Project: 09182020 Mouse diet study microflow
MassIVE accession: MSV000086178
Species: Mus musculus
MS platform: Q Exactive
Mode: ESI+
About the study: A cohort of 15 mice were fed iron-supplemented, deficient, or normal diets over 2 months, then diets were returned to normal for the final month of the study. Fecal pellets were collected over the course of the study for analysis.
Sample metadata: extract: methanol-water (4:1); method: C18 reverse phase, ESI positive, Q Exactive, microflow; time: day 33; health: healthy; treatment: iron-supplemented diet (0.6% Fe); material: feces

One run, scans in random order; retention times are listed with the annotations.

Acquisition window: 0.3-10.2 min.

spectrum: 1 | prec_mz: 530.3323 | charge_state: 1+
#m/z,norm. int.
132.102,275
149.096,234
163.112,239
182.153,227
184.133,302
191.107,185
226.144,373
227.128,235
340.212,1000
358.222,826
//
Fragments: 358.222 C18H32NO6+, 340.212 C18H30NO5+, 226.144 C12H20NO3+, 184.133 C10H18NO2+. C27H48NO9+; most likely C27H47NO9 as [M+H]+. No structure assigned. RT 5.20 min.

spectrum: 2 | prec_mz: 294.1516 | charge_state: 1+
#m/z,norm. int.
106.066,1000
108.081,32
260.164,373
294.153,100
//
Main product ions: 260.164 C16H22NO2+, 106.066 C7H8N+. C16H24NO2S+; most likely C16H23NO2S as [M+H]+. No structure assigned. RT 5.81 min.

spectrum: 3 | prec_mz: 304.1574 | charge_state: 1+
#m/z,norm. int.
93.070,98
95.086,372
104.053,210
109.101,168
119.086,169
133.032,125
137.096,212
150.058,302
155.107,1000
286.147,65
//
Peaks explained: 155.107 C9H15O2+, 150.058 C5H12NO2S+, 95.086 C7H11+. C14H26NO4S+; most likely C14H25NO4S as [M+H]+. No structure assigned. RT 4.70 min.
Ranked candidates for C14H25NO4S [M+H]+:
CCCCCC(=O)CCC(=O)NC(CCSC)C(=O)O (in silico) (0.11)
CSCCC(NC(=O)CCC(=O)CCC(C)C)C(=O)O (in silico) (0.06)
something else (0.83)

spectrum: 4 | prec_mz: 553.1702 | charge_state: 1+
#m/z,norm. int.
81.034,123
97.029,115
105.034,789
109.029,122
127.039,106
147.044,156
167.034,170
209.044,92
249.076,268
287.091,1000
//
Fragments: 287.091 C16H15O5+, 105.034 C7H5O+. Composition C29H29O11+; not identified further. RT 5.01 min.

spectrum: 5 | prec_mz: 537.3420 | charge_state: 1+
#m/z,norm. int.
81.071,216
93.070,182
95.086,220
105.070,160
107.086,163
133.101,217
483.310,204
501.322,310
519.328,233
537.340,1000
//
Fragment formulas: 501.322 C30H45O6+, 483.310 C30H43O5+, 107.086 C8H11+, 95.086 C7H11+, 93.070 C7H9+, 81.071 C6H9+. Composition C30H49O8+; not identified further. RT 5.27 min.

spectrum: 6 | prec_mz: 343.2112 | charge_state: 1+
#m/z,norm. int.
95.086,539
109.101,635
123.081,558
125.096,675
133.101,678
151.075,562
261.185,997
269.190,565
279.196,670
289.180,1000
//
C18H31O6+; most likely C18H30O6 as [M+H]+. No structure assigned. RT 4.78 min.

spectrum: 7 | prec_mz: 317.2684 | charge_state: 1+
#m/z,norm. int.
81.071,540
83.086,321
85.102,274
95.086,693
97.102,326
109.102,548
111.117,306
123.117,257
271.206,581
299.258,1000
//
Main product ions: 299.258 C18H35O3+, 109.102 C8H13+, 95.086 C7H11+. [M+H]+ of MG 15:0, C18H36O4. RT 6.05 min.

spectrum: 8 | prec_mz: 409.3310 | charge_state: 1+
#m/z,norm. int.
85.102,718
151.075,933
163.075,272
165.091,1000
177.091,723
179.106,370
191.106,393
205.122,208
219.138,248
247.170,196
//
Fragment formulas: 165.091 C10H13O2+, 151.075 C9H11O2+. Formula only (level 4): C25H44O4, [M+H]+. RT 7.93 min.

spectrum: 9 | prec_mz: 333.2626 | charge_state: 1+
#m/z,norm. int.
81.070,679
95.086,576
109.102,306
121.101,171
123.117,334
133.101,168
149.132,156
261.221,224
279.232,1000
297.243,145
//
Main product ions: 279.232 C18H31O2+, 95.086 C7H11+, 81.070 C6H9+. C18H37O5+; most likely C18H36O5 as [M+H]+. No structure assigned. RT 4.79 min.
Ranked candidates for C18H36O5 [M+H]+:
CCCCCC(O)C(O)CC(O)CCCCCCCCC(=O)O (in silico) (0.05)
9,10,13-trihydroxystearic acid, CCCCCC(O)CCC(O)C(O)CCCCCCCC(=O)O (0.04)
9,12,13-trihydroxyoctadecanoic acid, CCCCCC(O)C(O)CCC(O)CCCCCCCC(=O)O (in silico) (0.03)
something else (0.88)

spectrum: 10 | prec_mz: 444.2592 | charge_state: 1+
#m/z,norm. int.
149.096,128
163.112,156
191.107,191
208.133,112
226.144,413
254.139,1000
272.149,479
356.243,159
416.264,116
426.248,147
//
Assigned ions: 272.149 C13H22NO5+, 254.139 C13H20NO4+. C22H38NO8+; most likely C22H37NO8 as [M+H]+. No structure assigned. RT 4.87 min.

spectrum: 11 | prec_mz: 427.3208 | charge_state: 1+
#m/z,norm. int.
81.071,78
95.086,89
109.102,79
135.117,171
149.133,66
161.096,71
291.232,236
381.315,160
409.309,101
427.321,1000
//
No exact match. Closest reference: Cholest-4,6-Dien-3-One, CC(C)CCCC(C)C1CCC2C3C=CC4=CC(=O)CCC4(C)C3CCC12C ([M+H]+ 383.3308), shifted by +43.9898 (+CO2). That gives C28H42O3 ([M+H]+). The formula is firmer than the structure. RT 7.14 min.

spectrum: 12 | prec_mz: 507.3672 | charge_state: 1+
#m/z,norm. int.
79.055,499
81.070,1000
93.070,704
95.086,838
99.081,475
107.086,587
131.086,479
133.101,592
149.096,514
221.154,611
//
Peaks explained: 95.086 C7H11+, 93.070 C7H9+, 81.070 C6H9+. Composition C30H51O6+; not identified further. RT 5.98 min.

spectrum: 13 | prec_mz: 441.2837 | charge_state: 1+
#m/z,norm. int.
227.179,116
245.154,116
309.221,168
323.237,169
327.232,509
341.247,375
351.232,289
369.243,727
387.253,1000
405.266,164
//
Peaks explained: 387.253 C24H35O4+, 369.243 C24H33O3+, 327.232 C22H31O2+. C24H41O7+; most likely C24H40O7 as [M+H]+. No structure assigned. Class: Steroids and steroid derivatives. RT 4.58 min.
Ranked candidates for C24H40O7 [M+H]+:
CC(CCC(=O)O)C1CCC2C3C(O)CC4CC(O)CC(O)(O)C4(C)C3CC(O)C12C (0.24)
CC(CCC(=O)O)C1CCC2C3C(O)C(O)C4CC(O)(O)CCC4(C)C3CC(O)C12C (0.06)
CC(CCC(=O)O)C1CCC2C3C(CC(O)(O)C12C)C1(C)CCC(O)CC1CC3(O)O (0.04)
CC(CCC(=O)O)C1CCC2C3C(O)CC4CC(O)(O)CCC4(C)C3CC(O)(O)C12C (0.03)
something else (0.63)

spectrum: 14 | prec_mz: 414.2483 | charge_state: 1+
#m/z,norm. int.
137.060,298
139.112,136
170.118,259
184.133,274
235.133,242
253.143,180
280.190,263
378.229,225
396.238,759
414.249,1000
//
Peaks explained: 396.238 C21H34NO6+, 184.133 C10H18NO2+, 137.060 C8H9O2+. Formula only (level 4): C21H35NO7, [M+H]+. RT 4.64 min.

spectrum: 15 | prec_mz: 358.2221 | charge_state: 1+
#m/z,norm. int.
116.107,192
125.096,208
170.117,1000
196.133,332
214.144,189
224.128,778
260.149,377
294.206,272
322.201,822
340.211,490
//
Fragments: 322.201 C18H28NO4+, 224.128 C12H18NO3+, 170.117 C9H16NO2+. C18H32NO6+; most likely C18H31NO6 as [M+H]+. No structure assigned. RT 4.69 min.

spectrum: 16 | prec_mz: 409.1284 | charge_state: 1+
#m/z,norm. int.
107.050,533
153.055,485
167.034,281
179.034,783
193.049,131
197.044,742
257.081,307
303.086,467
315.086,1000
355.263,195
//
Fragments: 315.086 C17H15O6+, 303.086 C16H15O6+, 197.044 C9H9O5+, 179.034 C9H7O4+, 153.055 C8H9O3+, 107.050 C7H7O+. C23H21O7+; most likely C23H20O7 as [M+H]+. No structure assigned. Class: Diarylheptanoids. RT 5.25 min.

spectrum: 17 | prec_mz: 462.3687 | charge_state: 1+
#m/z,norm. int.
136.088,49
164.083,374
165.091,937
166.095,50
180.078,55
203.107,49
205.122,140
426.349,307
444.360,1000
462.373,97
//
Main product ions: 444.360 C27H46N3O2+, 426.349 C27H44N3O+, 165.091 C10H13O2+. Best formula C27H47N3O3 as [M+H]+; not identified further. RT 7.34 min.

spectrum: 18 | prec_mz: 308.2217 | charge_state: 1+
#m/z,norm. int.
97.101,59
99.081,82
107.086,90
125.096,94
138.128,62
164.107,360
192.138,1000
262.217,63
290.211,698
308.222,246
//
Fragments: 290.211 C18H28NO2+, 192.138 C12H18NO+. C18H30NO3+; most likely C18H29NO3 as [M+H]+. No structure assigned. RT 6.05 min.

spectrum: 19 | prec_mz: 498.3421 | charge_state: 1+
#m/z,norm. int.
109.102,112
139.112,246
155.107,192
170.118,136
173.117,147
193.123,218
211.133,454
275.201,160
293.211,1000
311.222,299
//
Peaks explained: 311.222 C18H31O4+, 293.211 C18H29O3+, 211.133 C12H19O3+, 139.112 C9H15O+. Composition C27H48NO7+; not identified further. RT 5.21 min.

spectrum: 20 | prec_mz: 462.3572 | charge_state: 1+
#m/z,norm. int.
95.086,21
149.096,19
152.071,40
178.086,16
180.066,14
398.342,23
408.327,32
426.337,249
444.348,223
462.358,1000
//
Assigned ions: 444.348 C28H46NO3+, 426.337 C28H44NO2+, 408.327 C28H42NO+, 152.071 C8H10NO2+. Composition C28H48NO4+; not identified further. RT 6.11 min.

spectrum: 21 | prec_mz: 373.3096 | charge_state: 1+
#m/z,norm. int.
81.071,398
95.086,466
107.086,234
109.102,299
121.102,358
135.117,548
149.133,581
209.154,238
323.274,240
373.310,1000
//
Fragment formulas: 149.133 C11H17+, 109.102 C8H13+, 95.086 C7H11+, 81.071 C6H9+. Composition C25H41O2+; not identified further. Class: Steroids and steroid derivatives. RT 7.45 min.
Ranked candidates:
COC(=O)CCC(C)C1CCC2C3CCC4CC(O)CCC4(C)C3CCC12C as [M+H-H2O]+ (0.38)
COC(=O)CCC(C)C1CCC2C3CCC4CCCCC4(C)C3=CCC12C as [M+H]+ (0.07)
COC(=O)CCC(C)C1CCC2C3CCC4CCC(O)CC4(C)C3CCC12C as [M+H-H2O]+ (0.03)
CC(CCC(=O)OCO)C1CCC2C3CCC4CCCCC4(C)C3CCC12C as [M+H-H2O]+ (0.03)
COC(=O)CCC(C)C1CCC2C3CCC4(O)CCCCC4(C)C3CCC12C as [M+H-H2O]+ (0.03)
something else (0.46)

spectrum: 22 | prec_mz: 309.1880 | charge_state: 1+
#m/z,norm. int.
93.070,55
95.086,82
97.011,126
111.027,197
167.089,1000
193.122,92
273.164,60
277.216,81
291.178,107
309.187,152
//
Peaks explained: 291.178 C18H27OS+, 193.122 C12H17O2+, 167.089 C10H15S+, 111.027 C6H7S+, 97.011 C5H5S+, 95.086 C7H11+. Best ion formula, uncertain: C18H29O2S+. RT 6.24 min.

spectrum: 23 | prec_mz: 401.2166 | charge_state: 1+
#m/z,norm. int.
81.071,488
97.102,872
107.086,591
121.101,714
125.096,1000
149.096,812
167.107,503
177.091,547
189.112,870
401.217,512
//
Peaks explained: 189.112 C9H17O4+, 177.091 C11H13O2+, 149.096 C10H13O+, 125.096 C8H13O+, 107.086 C8H11+, 97.102 C7H13+. C20H33O8+; most likely C20H32O8 as [M+H]+. No structure assigned. RT 4.65 min.

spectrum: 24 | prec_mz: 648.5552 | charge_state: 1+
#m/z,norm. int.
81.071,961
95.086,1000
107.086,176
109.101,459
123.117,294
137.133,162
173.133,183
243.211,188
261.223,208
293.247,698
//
Best ion formula, uncertain: C40H74NO5+. RT 9.33 min.

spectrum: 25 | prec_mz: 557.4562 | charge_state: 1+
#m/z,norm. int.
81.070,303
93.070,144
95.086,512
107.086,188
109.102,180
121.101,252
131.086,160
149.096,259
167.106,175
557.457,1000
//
Fragments: 149.096 C10H13O+, 107.086 C8H11+, 95.086 C7H11+, 81.070 C6H9+. Composition C36H61O4+; not identified further. RT 7.98 min.

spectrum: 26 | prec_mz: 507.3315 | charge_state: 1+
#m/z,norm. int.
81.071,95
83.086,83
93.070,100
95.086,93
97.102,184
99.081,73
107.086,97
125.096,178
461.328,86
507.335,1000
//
Fragments: 125.096 C8H13O+, 107.086 C8H11+, 97.102 C7H13+, 95.086 C7H11+, 93.070 C7H9+, 81.071 C6H9+. Level 4: C29H46O7 | [M+H]+. RT 5.32 min.

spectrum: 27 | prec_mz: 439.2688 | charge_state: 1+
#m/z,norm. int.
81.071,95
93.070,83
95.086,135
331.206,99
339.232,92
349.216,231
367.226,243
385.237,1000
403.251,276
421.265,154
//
Fragment formulas: 385.237 C24H33O4+, 349.216 C24H29O2+, 95.086 C7H11+, 81.071 C6H9+. Level 3: related to the [M+H]+ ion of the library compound, CC(CCC(=O)O)C1CCC2C3C(=O)C(O)C4CC(O)CCC4(C)C3CCC12C, with +O2 (+31.9898 Da). So [M+H]+ of C24H38O7. The link is tentative. RT 4.51 min.

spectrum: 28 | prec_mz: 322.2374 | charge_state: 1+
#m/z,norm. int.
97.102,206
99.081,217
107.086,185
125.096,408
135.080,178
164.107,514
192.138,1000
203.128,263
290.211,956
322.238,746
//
Assigned ions: 290.211 C18H28NO2+, 192.138 C12H18NO+, 164.107 C10H14NO+, 125.096 C8H13O+, 99.081 C6H11O+, 97.102 C7H13+. C19H32NO3+; most likely C19H31NO3 as [M+H]+. No structure assigned. RT 6.77 min.

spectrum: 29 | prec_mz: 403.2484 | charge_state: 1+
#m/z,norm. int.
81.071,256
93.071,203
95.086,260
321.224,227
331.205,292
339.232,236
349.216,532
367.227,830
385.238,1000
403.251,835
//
Fragment formulas: 385.238 C24H33O4+, 367.227 C24H31O3+, 349.216 C24H29O2+, 331.205 C24H27O+, 95.086 C7H11+, 81.071 C6H9+. Composition C24H35O5+; not identified further. RT 4.63 min.
Ranked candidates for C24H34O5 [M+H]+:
CC(CCC(=O)O)C1CCC2C3CC(=O)C4CC(=O)CCC4(C)C3CC(=O)C12C (0.06)
Dehydrocholic acid, CC(CCC(=O)O)C1CCC2C3C(=O)CC4CC(=O)CCC4(C)C3CC(=O)C12C (0.06)
3,12,15-Trioxo-5beta-cholan-24-oic Acid, CC(CCC(=O)O)C1CC(=O)C2C3CCC4CC(=O)CCC4(C)C3CC(=O)C12C (0.05)
something else (0.83)

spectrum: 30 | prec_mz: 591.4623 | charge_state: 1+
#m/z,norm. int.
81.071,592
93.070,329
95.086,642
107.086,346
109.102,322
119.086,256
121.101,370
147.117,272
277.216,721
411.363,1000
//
Peaks explained: 411.363 C29H47O+, 277.216 C18H29O2+, 95.086 C7H11+, 81.071 C6H9+. Composition C36H63O6+; not identified further. RT 7.21 min.

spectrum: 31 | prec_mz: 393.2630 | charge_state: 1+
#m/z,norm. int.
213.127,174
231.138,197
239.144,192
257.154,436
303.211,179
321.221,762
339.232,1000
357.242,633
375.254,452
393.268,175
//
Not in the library, but it fragments like 3a-7,12-diketo-cholanic-acid (CC(CCC(=O)O)C1CCC2C3C(=O)CC4CC(O)CCC4(C)C3CC(=O)C12C) offset by -12.0000 = -C. Likely C23H36O5, observed as [M+H]+. The link is tentative. RT 4.61 min.

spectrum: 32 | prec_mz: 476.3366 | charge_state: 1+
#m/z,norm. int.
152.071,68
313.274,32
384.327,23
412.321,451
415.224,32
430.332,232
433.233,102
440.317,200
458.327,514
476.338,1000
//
Composition C28H46NO5+; not identified further. RT 6.00 min.

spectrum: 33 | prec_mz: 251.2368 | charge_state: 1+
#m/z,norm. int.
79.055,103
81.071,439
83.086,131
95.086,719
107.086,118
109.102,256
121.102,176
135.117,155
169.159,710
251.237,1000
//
Composition C17H31O+; not identified further. RT 6.62 min.

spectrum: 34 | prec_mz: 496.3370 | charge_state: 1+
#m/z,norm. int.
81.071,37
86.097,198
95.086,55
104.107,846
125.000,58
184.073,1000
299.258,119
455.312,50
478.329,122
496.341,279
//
Main product ions: 184.073 C5H15NO4P+, 104.107 C5H14NO+. Composition C24H51NO7P+; not identified further. RT 6.15 min.

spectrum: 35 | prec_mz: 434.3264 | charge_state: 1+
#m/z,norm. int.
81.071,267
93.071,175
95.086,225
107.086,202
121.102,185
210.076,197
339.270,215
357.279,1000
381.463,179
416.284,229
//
Main product ions: 357.279 C24H37O2+, 339.270 C24H35O+, 210.076 C10H12NO4+, 107.086 C8H11+, 95.086 C7H11+, 81.071 C6H9+. Composition C26H44NO4+; not identified further. RT 5.78 min.
Ranked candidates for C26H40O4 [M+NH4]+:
CC(=O)OC1CCC2(C)C(=CCC3C2CCC2(C)C(C(C)CCC(=O)O)CCC32)C1 (0.32)
CCC1C(=O)C2C3CCC(C(C)COC(C)=O)C3(C)CCC2C2(C)CCC(=O)CC12 (0.05)
CC(=O)OC1CCC2(C)C(CCC3C2CC(=O)C2(C)C(C(C)CCC=O)CCC32)C1 (0.03)
something else (0.60)

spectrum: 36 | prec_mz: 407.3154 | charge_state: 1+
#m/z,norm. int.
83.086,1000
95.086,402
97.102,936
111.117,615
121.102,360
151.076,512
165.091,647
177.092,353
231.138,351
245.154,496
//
Assigned ions: 165.091 C10H13O2+, 151.076 C9H11O2+, 111.117 C8H15+, 97.102 C7H13+, 95.086 C7H11+, 83.086 C6H11+. Best ion formula, uncertain: C25H43O4+. RT 6.38 min.
